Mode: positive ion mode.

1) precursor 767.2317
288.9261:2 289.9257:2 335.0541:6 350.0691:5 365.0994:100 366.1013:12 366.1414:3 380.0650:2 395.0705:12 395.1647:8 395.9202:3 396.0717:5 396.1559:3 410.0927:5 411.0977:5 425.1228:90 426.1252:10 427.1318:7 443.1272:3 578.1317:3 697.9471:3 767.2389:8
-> Composition C40H40NaO14+; not identified further. Observed at 316 s.
Annotated peaks: 365.0994 = C19H18NaO6+ | 395.1647 = C27H23O3+ | 411.0977 = C27H16NaO3+ | 767.2389 = C40H40NaO14+ (precursor)
Structure candidates for C20H20O7 [2M+Na]+, most likely first: Tangeritin, COc1ccc(-c2cc(=O)c3c(OC)c(OC)c(OC)c(OC)c3o2)cc1: 0.17 | not listed: 0.83

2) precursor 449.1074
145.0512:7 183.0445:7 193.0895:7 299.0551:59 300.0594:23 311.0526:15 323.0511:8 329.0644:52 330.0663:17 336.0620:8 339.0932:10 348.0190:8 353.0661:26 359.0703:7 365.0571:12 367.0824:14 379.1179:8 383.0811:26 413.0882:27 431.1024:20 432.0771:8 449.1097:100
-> Composition C21H21O11+; not identified further. Observed at 129 s.
Annotated peaks: 183.0445 = C12H7O2+ | 299.0551 = C16H11O6+ | 329.0644 = C17H13O7+ | 336.0620 = C19H12O6+• | 353.0661 = C19H13O7+ (C2H8O4 lost) | 367.0824 = C20H15O7+ (CH6O4 lost) | 413.0882 = C21H17O9+ (2 H2O lost) | 449.1097 = C21H21O11+ (precursor)

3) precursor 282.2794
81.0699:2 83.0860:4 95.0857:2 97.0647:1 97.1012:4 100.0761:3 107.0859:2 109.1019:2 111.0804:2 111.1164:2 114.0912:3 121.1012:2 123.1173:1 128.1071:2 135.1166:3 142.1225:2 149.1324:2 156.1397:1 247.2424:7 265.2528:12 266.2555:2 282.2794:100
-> Composition C18H36NO+; not identified further. Observed at 564 s.
Annotated peaks: 81.0699 = C6H9+ | 83.0860 = C6H11+ | 95.0857 = C7H11+ | 97.0647 = C6H9O+ | 97.1012 = C7H13+ | 100.0761 = C5H10NO+ | 107.0859 = C8H11+ | 109.1019 = C8H13+ | 111.0804 = C7H11O+ | 111.1164 = C8H15+ | 114.0912 = C6H12NO+ | 121.1012 = C9H13+ | 123.1173 = C9H15+ | 128.1071 = C7H14NO+ | 135.1166 = C10H15+ | 142.1225 = C8H16NO+ | 149.1324 = C11H17+ | 247.2424 = C18H31+ (H2O + NH3 lost) | 265.2528 = C18H33O+ (NH3 lost) | 282.2794 = C18H36NO+ (precursor)

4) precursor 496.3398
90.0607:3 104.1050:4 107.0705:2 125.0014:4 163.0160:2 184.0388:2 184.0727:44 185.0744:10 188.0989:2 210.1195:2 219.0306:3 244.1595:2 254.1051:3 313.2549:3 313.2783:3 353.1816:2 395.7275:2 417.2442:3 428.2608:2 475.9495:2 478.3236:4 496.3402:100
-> Composition C24H51NO7P+; not identified further. Likely class: Glycerophospholipids. Observed at 437 s.
Annotated peaks: 107.0705 = C4H11O3+ | 163.0160 = C5H8O4P+ | 184.0727 = C5H15NO4P+ | 496.3402 = C24H51NO7P+ (precursor)

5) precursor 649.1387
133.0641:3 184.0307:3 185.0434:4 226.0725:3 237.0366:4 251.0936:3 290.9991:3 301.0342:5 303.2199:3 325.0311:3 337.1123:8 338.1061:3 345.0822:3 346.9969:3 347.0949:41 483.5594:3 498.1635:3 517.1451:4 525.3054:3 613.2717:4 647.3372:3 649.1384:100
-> Composition C27H30NaO17+; not identified further. Likely class: Flavonoids. Observed at 127 s.
Annotated peaks: 133.0641 = C9H9O+ | 237.0366 = C9H10NaO6+ | 290.9991 = C9H7O11+ | 301.0342 = C15H9O7+ | 325.0311 = C15H10NaO7+ | 345.0822 = C14H17O10+ | 347.0949 = C12H20NaO10+ | 649.1384 = C27H30NaO17+ (precursor)

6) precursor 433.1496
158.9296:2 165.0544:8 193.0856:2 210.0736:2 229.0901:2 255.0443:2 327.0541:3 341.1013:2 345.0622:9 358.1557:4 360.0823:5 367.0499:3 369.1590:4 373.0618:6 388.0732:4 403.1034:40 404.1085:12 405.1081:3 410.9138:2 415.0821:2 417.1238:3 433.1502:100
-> Likely formula C22H24O9 ([M+H]+, ion C22H25O9+). Observed at 329 s.
Annotated peaks: 165.0544 = C9H9O3+ | 193.0856 = C11H13O3+ | 341.1013 = C19H17O6+ (C3H8O3 lost) | 345.0622 = C17H13O8+ (C5H12O lost) | 360.0823 = C18H16O8+• | 403.1034 = C20H19O9+ (C2H6 lost) | 433.1502 = C22H25O9+ (precursor)
Structure candidates for C22H24O9 [M+H]+, most likely first: COc1c(O)ccc2c(C3OC(CO)C(O)C(O)C3O)c3cc(C)cc(O)c3c(O)c12: 0.13 | Agecorynin C, COc1cc(OC)c(-c2cc(=O)c3c(OC)c(OC)c(OC)c(OC)c3o2)cc1OC: 0.09 | COc1cc(-c2oc3c(OC)c(OC)cc(OC)c3c(=O)c2OC)cc(OC)c1OC: 0.03 | not listed: 0.75

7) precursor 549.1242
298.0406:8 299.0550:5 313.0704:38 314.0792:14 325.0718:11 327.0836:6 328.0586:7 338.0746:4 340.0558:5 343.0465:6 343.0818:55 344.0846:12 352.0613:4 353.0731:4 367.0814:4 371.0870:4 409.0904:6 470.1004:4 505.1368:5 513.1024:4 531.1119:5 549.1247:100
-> Likely formula C25H24O14 ([M+H]+, ion C25H25O14+). Observed at 166 s.
Annotated peaks: 299.0550 = C16H11O6+ | 313.0704 = C17H13O6+ | 314.0792 = C17H14O6+• | 325.0718 = C18H13O6+ | 328.0586 = C17H12O7+• | 343.0465 = C17H11O8+ | 343.0818 = C18H15O7+ | 353.0731 = C12H17O12+ | 367.0814 = C20H15O7+ | 409.0904 = C22H17O8+ | 513.1024 = C25H21O12+ (2 H2O lost) | 531.1119 = C25H23O13+ (H2O lost) | 549.1247 = C25H25O14+ (precursor)

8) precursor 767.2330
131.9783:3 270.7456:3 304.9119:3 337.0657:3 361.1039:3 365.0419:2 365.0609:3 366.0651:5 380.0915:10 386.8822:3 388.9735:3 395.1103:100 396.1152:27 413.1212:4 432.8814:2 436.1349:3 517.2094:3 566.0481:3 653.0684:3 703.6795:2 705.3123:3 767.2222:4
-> Composition C40H40NaO14+; not identified further. Likely class: Flavonoids. Observed at 341 s.

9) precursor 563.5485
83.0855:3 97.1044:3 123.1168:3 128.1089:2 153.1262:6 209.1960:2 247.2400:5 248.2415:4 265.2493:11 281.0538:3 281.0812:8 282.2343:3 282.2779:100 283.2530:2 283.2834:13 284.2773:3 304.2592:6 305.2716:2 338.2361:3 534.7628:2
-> Composition C36H71N2O2+; not identified further. Observed at 564 s.
Annotated peaks: 282.2779 = C18H36NO+

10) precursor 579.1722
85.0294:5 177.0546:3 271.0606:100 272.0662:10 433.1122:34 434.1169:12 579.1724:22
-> Composition C27H31O14+; not identified further. Observed at 165 s.
Annotated peaks: 271.0606 = C15H11O5+ | 433.1122 = C21H21O10+ | 579.1724 = C27H31O14+ (precursor)

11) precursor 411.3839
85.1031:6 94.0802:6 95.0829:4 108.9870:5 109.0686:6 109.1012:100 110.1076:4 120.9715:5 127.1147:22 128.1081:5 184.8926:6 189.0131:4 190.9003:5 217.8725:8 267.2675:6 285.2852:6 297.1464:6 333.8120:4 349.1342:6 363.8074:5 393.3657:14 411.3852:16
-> Composition C26H51O3+; not identified further. Observed at 685 s.
Annotated peaks: 109.1012 = C8H13+ | 267.2675 = C18H35O+ | 411.3852 = C26H51O3+ (precursor)

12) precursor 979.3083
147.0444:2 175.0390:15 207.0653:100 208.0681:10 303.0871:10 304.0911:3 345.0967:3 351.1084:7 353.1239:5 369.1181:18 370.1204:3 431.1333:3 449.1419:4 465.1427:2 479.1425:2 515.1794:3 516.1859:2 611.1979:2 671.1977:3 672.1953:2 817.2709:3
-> Likely formula C45H54O24 ([M+H]+, ion C45H55O24+). Observed at 182 s.
Annotated peaks: 175.0390 = C10H7O3+ | 207.0653 = C11H11O4+ | 303.0871 = C16H15O6+ | 351.1084 = C17H19O8+ | 353.1239 = C17H21O8+ | 369.1181 = C17H21O9+

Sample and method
Organism: Citrus sinensis
MS platform: maXis 4G
Preparation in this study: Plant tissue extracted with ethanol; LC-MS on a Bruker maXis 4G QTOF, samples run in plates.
Health: Sick
Material: Leaf
Hlb disease rating: 3
Strain: Hamlin
Genotype: rootstock: Swingle
Data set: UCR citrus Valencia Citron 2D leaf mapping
